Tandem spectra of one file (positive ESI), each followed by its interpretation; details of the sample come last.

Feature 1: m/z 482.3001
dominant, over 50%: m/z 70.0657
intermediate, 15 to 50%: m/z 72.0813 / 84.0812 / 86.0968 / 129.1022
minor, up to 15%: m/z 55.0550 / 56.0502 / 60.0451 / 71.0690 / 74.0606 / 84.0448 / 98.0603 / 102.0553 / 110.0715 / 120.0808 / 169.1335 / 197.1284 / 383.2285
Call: Likely formula C23H39N5O6 ([M+H]+, ion C23H40N5O6+). Class: Polypeptides. Retention time: 2.2 min.
Peak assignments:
56.0502 = C3H6N+
60.0451 = C2H6NO+
70.0657 = C4H8N+
72.0813 = C4H10N+
84.0448 = C4H6NO+
84.0812 = C5H10N+
86.0968 = C5H12N+
98.0603 = C5H8NO+
102.0553 = C4H8NO2+
110.0715 = C5H8N3+
120.0808 = C8H10N+
129.1022 = C6H13N2O+
169.1335 = C9H17N2O+
197.1284 = C10H17N2O2+
383.2285 = C18H31N4O5+ loss of C5H9NO
Structure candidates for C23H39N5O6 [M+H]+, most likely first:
17% CC(NC(=O)C(NC(=O)C1CCCN1C(=O)C1CCCN1C(=O)C(N)C(C)C)C(C)C)C(=O)O (in silico)
83% something else

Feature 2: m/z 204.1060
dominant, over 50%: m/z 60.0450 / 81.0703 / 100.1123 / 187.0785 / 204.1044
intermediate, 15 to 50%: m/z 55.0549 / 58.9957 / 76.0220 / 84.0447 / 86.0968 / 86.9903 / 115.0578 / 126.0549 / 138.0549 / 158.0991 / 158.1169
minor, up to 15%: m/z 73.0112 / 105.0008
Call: Likely formula C9H17NO2S ([M+H]+, ion C9H18NO2S+). Class: Carboxylic acids and derivatives. Retention time: 2.4 min.
Peak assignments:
55.0549 = C4H7+
58.9957 = C2H3S+
60.0450 = C2H6NO+
73.0112 = C3H5S+
76.0220 = C2H6NS+
81.0703 = C6H9+
84.0447 = C4H6NO+
86.0968 = C5H12N+
86.9903 = C3H3OS+
100.1123 = C6H14N+
105.0008 = C3H5O2S+ loss of C6H13N
115.0578 = C6H11S+ loss of C3H7NO2
126.0549 = C6H8NO2+ loss of C3H10S
158.1169 = C8H16NO2+ loss of CH2S
187.0785 = C9H15O2S+ loss of NH3
204.1044 = precursor
Structure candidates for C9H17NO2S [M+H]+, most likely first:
37% 2-pentyl-1,3-thiazolidine-4-carboxylic acid, CCCCCC1NC(C(=O)O)CS1
6% 2-pentan-2-yl-1,3-thiazolidine-4-carboxylic acid, CCCC(C)C1NC(C(=O)O)CS1
3% CC(C)CCC1NC(C(=O)O)CS1 (in silico)
54% something else

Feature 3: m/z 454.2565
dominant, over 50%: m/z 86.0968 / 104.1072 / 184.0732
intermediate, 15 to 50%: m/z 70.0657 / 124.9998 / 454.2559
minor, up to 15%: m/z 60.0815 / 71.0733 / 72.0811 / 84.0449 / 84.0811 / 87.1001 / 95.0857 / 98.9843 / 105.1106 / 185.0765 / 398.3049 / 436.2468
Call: Likely formula C20H40NO8P ([M+H]+, ion C20H41NO8P+). Retention time: 2.4 min.
Peak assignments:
60.0815 = C3H10N+
70.0657 = C4H8N+
72.0811 = C4H10N+
84.0449 = C4H6NO+
86.0968 = C5H12N+
104.1072 = C5H14NO+
124.9998 = C2H6O4P+
184.0732 = C5H15NO4P+
436.2468 = C20H39NO7P+ loss of H2O
454.2559 = precursor

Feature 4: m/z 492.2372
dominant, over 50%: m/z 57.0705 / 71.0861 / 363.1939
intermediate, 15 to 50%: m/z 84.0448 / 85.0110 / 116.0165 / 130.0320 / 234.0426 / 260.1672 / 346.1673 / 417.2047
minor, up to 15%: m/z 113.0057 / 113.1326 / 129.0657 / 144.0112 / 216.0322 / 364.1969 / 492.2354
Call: Likely formula C21H37N3O8S ([M+H]+, ion C21H38N3O8S+). Class: Carboxylic acids and derivatives. Retention time: 2.6 min.
Peak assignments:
57.0705 = C4H9+
71.0861 = C5H11+
84.0448 = C4H6NO+
85.0110 = C4H5S+
113.0057 = C5H5OS+
113.1326 = C8H17+
116.0165 = C4H6NOS+
129.0657 = C5H9N2O2+
130.0320 = C5H8NOS+
144.0112 = C5H6NO2S+
260.1672 = C13H26NO2S+
363.1939 = C16H31N2O5S+
417.2047 = C19H33N2O6S+ loss of C2H5NO2
492.2354 = precursor
Structure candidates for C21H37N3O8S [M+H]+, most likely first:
13% CCCCC(CC)COC(=O)CCSCC(NC(=O)CCC(N)C(=O)O)C(=O)NCC(=O)O (in silico)
4% CCCCCCCCOC(=O)CCSCC(NC(=O)CCC(N)C(=O)O)C(=O)NCC(=O)O (in silico)
83% something else

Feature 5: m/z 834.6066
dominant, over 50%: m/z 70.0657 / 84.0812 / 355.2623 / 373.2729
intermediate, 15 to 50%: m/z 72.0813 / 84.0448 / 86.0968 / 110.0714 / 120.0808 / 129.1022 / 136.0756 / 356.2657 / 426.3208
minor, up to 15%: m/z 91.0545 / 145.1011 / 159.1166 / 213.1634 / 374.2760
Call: Ion formula C48H84NO10+; adduct and structure open. Another ion of the same compound would help confirm this. Retention time: 2.7 min.
Peak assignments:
70.0657 = C4H8N+
72.0813 = C4H10N+
84.0448 = C4H6NO+
84.0812 = C5H10N+
86.0968 = C5H12N+
91.0545 = C7H7+
120.0808 = C8H10N+
136.0756 = C8H10NO+
145.1011 = C11H13+
159.1166 = C12H15+
213.1634 = C16H21+
355.2623 = C24H35O2+
373.2729 = C24H37O3+
426.3208 = C24H44NO5+

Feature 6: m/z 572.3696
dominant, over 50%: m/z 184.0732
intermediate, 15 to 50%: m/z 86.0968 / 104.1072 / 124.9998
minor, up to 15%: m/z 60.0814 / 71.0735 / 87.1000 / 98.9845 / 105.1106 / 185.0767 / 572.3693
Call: Ion formula C28H56NNaO7P+; adduct and structure open. Class: Glycerophospholipids. Another ion of the same compound would help confirm this. Retention time: 3.0 min.
Peak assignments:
60.0814 = C3H10N+
86.0968 = C5H12N+
104.1072 = C5H14NO+
572.3693 = precursor

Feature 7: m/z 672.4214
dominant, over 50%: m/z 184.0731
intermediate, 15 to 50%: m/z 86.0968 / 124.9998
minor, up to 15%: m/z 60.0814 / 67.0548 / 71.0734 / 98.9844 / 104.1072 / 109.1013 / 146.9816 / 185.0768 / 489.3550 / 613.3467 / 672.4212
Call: Ion formula C33H64NNaO9P+; adduct and structure open. Another ion of the same compound would help confirm this. Retention time: 3.1 min.
Peak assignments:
60.0814 = C3H10N+
86.0968 = C5H12N+
146.9816 = C2H5NaO4P+
489.3550 = C28H50NaO5+
613.3467 = C30H55NaO9P+ loss of C3H9N
672.4212 = precursor

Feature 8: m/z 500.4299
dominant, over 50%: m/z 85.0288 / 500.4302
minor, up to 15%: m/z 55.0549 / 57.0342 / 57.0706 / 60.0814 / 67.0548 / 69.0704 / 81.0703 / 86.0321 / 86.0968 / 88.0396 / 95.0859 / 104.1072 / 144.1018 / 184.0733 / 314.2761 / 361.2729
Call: Lipid: CAR 22:0;O (C29H57NO5, [M+H]+). Retention time: 3.2 min.
Peak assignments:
57.0706 = C4H9+
60.0814 = C3H10N+
85.0288 = C4H5O2+
88.0396 = C3H6NO2+
500.4302 = precursor

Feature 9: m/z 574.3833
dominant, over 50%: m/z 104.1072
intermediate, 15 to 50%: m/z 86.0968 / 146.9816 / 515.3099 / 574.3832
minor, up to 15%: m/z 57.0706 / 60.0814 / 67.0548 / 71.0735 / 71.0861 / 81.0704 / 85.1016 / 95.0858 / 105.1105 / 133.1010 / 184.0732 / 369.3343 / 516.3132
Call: Likely formula C28H58NO7P ([M+Na]+, ion C28H58NNaO7P+). Class: Glycerophospholipids. Retention time: 3.2 min.
Peak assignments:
57.0706 = C4H9+
60.0814 = C3H10N+
67.0548 = C5H7+
71.0861 = C5H11+
81.0704 = C6H9+
86.0968 = C5H12N+
95.0858 = C7H11+
104.1072 = C5H14NO+
133.1010 = C10H13+
146.9816 = C2H5NaO4P+
515.3099 = C25H49NaO7P+ loss of C3H9N
574.3832 = precursor

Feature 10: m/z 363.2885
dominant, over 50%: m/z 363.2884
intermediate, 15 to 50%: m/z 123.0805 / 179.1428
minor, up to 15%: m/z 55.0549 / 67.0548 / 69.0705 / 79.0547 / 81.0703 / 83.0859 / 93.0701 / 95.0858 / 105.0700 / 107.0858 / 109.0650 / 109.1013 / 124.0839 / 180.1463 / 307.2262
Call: Ion formula C23H39O3+; adduct and structure open. Class: Fatty Acyls. Retention time: 3.3 min.
Peak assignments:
55.0549 = C4H7+
67.0548 = C5H7+
69.0705 = C5H9+
79.0547 = C6H7+
81.0703 = C6H9+
83.0859 = C6H11+
93.0701 = C7H9+
95.0858 = C7H11+
105.0700 = C8H9+
107.0858 = C8H11+
109.0650 = C7H9O+
109.1013 = C8H13+
123.0805 = C8H11O+
179.1428 = C12H19O+
307.2262 = C19H31O3+ loss of C4H8
363.2884 = precursor

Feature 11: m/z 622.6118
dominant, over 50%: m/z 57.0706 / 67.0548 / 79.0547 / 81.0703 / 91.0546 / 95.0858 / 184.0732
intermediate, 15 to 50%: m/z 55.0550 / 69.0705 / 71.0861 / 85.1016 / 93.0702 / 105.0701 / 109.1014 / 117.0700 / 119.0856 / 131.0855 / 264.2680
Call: Formula C40H79NO3 ([M+H]+), rings plus double bonds: 2. No structure assigned. Retention time: 3.5 min.
Peak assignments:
55.0550 = C4H7+
57.0706 = C4H9+
67.0548 = C5H7+
69.0705 = C5H9+
71.0861 = C5H11+
79.0547 = C6H7+
81.0703 = C6H9+
85.1016 = C6H13+
91.0546 = C7H7+
93.0702 = C7H9+
95.0858 = C7H11+
105.0701 = C8H9+
109.1014 = C8H13+
117.0700 = C9H9+
119.0856 = C9H11+
131.0855 = C10H11+
264.2680 = C18H34N+

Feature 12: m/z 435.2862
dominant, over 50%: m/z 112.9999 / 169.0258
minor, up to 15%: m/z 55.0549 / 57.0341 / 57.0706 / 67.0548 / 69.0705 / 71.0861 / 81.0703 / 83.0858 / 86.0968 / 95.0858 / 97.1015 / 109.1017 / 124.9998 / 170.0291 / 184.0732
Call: Likely formula C22H43O6P ([M+H]+, ion C22H44O6P+). Retention time: 3.6 min.
Peak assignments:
57.0706 = C4H9+
95.0858 = C7H11+
112.9999 = CH6O4P+
169.0258 = C4H10O5P+
Structure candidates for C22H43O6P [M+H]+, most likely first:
15% CCCCCCCCC=CCCCCCCC=COCC(O)COP(=O)(O)OC (in silico)
85% something else

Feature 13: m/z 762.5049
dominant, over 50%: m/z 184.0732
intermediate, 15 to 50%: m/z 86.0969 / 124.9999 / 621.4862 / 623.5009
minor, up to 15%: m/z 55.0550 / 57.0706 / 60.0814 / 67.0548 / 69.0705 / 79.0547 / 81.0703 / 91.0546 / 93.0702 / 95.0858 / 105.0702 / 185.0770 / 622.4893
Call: Ion formula C41H74NNaO8P+; adduct and structure open. Class: Glycerophospholipids. Another ion of the same compound would help confirm this. Retention time: 3.6 min.
Peak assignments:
55.0550 = C4H7+
57.0706 = C4H9+
60.0814 = C3H10N+
67.0548 = C5H7+
69.0705 = C5H9+
79.0547 = C6H7+
81.0703 = C6H9+
86.0969 = C5H12N+
91.0546 = C7H7+
93.0702 = C7H9+
95.0858 = C7H11+
105.0702 = C8H9+
621.4862 = C39H66NaO4+

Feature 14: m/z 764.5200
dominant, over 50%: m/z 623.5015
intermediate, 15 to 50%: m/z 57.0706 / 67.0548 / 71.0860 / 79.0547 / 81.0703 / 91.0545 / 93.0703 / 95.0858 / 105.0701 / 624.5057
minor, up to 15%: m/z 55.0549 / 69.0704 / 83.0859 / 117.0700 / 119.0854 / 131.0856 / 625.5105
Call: Lipid: PE 38:6 (C43H74NO8P, [M+H]+). Retention time: 3.8 min.
Peak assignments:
55.0549 = C4H7+
57.0706 = C4H9+
67.0548 = C5H7+
69.0704 = C5H9+
71.0860 = C5H11+
79.0547 = C6H7+
81.0703 = C6H9+
83.0859 = C6H11+
91.0545 = C7H7+
93.0703 = C7H9+
95.0858 = C7H11+
105.0701 = C8H9+
117.0700 = C9H9+
119.0854 = C9H11+
131.0856 = C10H11+

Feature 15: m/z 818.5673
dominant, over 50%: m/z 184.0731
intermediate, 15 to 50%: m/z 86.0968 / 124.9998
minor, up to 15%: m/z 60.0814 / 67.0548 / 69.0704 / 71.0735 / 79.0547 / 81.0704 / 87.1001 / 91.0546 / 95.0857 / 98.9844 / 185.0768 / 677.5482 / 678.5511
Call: Ion formula C45H82NNaO8P+; adduct and structure open. Class: Glycerophospholipids. Another ion of the same compound would help confirm this. Retention time: 4.0 min.
Peak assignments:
60.0814 = C3H10N+
86.0968 = C5H12N+
677.5482 = C43H74NaO4+

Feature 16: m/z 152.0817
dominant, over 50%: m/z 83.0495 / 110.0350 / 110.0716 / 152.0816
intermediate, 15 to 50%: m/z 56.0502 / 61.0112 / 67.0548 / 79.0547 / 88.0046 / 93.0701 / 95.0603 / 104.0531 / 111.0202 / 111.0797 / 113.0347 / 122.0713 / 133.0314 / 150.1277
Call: Ion formula C7H10N3O+; adduct and structure open. Retention time: 4.2 min.
Peak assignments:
56.0502 = C3H6N+ loss of C4H4N2O
67.0548 = C5H7+ loss of C2H3N3O
79.0547 = C6H7+ loss of CH3N3O
83.0495 = C5H7O+ loss of C2H3N3
95.0603 = C5H7N2+ loss of C2H3NO
110.0350 = C4H4N3O+ loss of C3H6
110.0716 = C5H8N3+ loss of C2H2O
122.0713 = C6H8N3+ loss of CH2O
152.0816 = precursor

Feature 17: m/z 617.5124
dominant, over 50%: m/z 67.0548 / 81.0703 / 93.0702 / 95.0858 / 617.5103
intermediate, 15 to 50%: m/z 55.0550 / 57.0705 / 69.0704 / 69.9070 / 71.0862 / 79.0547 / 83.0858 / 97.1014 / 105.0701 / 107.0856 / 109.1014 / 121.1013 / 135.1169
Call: Unassigned. Retention time: 4.4 min.

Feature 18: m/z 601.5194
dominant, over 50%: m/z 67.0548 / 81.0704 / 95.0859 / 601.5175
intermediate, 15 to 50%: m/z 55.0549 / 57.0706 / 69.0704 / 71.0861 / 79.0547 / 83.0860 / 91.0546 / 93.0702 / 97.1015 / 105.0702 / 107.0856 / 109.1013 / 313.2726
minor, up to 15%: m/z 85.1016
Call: Likely formula C39H70O5 ([M+H-H2O]+, ion C39H69O4+). Class: Glycerolipids. Retention time: 4.7 min.
Peak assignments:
55.0549 = C4H7+
57.0706 = C4H9+
67.0548 = C5H7+
69.0704 = C5H9+
71.0861 = C5H11+
79.0547 = C6H7+
81.0704 = C6H9+
83.0860 = C6H11+
85.1016 = C6H13+
91.0546 = C7H7+
93.0702 = C7H9+
95.0859 = C7H11+
97.1015 = C7H13+
105.0702 = C8H9+
107.0856 = C8H11+
109.1013 = C8H13+
313.2726 = C19H37O3+
601.5175 = precursor

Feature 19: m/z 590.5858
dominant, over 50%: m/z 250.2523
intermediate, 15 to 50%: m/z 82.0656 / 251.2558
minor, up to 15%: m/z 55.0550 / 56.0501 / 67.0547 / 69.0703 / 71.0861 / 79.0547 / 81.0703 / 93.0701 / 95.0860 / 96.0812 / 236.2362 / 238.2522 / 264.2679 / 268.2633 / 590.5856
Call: Ion formula C39H76NO2+; adduct and structure open. Retention time: 5.0 min.
Peak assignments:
56.0501 = C3H6N+
67.0547 = C5H7+
69.0703 = C5H9+
79.0547 = C6H7+
81.0703 = C6H9+
82.0656 = C5H8N+
93.0701 = C7H9+
95.0860 = C7H11+
96.0812 = C6H10N+
238.2522 = C16H32N+
250.2523 = C17H32N+
264.2679 = C18H34N+
268.2633 = C17H34NO+
590.5856 = precursor

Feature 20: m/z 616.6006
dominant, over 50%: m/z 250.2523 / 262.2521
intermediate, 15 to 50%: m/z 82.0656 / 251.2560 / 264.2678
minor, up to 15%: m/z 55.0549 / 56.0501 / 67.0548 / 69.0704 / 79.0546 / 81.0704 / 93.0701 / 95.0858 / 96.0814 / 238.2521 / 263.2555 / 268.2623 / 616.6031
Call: Ion formula C41H78NO2+; adduct and structure open. Retention time: 5.0 min.
Peak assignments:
55.0549 = C4H7+
56.0501 = C3H6N+
67.0548 = C5H7+
69.0704 = C5H9+
79.0546 = C6H7+
81.0704 = C6H9+
82.0656 = C5H8N+
93.0701 = C7H9+
95.0858 = C7H11+
96.0814 = C6H10N+
238.2521 = C16H32N+
250.2523 = C17H32N+
262.2521 = C18H32N+
264.2678 = C18H34N+
616.6031 = precursor

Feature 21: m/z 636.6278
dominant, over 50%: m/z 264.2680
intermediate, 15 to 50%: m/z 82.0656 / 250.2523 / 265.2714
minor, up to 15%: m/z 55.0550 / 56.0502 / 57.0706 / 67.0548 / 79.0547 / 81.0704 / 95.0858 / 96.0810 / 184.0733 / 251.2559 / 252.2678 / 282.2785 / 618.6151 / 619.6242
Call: Lipid: Cer 41:1;O2 (C41H81NO3, [M+H]+). Retention time: 5.5 min.
Peak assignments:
55.0550 = C4H7+
56.0502 = C3H6N+
57.0706 = C4H9+
67.0548 = C5H7+
79.0547 = C6H7+
81.0704 = C6H9+
82.0656 = C5H8N+
95.0858 = C7H11+
96.0810 = C6H10N+
250.2523 = C17H32N+
252.2678 = C17H34N+
264.2680 = C18H34N+
282.2785 = C18H36NO+

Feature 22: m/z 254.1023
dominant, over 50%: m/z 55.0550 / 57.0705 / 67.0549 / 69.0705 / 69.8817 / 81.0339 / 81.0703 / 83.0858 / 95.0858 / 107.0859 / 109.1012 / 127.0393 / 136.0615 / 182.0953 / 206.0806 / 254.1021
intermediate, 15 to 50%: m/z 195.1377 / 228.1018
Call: Level 4: C12H15NO5 | [M+H]+. Retention time: 5.8 min.
Peak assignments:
55.0550 = C4H7+
57.0705 = C4H9+
67.0549 = C5H7+
69.0705 = C5H9+
81.0339 = C5H5O+
81.0703 = C6H9+
83.0858 = C6H11+
95.0858 = C7H11+
107.0859 = C8H11+
109.1012 = C8H13+
127.0393 = C6H7O3+
136.0615 = C4H10NO4+
206.0806 = C11H12NO3+ loss of CH4O2
254.1021 = precursor

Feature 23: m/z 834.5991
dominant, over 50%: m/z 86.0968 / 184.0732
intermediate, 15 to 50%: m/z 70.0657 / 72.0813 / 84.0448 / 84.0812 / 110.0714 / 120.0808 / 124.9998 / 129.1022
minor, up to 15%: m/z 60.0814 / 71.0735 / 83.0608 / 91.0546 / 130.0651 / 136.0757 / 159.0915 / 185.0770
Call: Likely formula C48H84NO8P ([M+H]+, ion C48H85NO8P+). Retention time: 5.9 min.
Peak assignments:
60.0814 = C3H10N+
70.0657 = C4H8N+
72.0813 = C4H10N+
84.0448 = C4H6NO+
84.0812 = C5H10N+
86.0968 = C5H12N+
91.0546 = C7H7+
120.0808 = C8H10N+
124.9998 = C2H6O4P+
130.0651 = C9H8N+
136.0757 = C8H10NO+
184.0732 = C5H15NO4P+

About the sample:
Organism or sample type: Mus musculus
Acquired on: Q Exactive Plus
Treatment: infected, benznidazole
Health: acute Chagas disease
Time: 17 days after infection
Method: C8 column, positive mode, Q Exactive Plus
Strain: C3H/HeJ
Material: liver
Study: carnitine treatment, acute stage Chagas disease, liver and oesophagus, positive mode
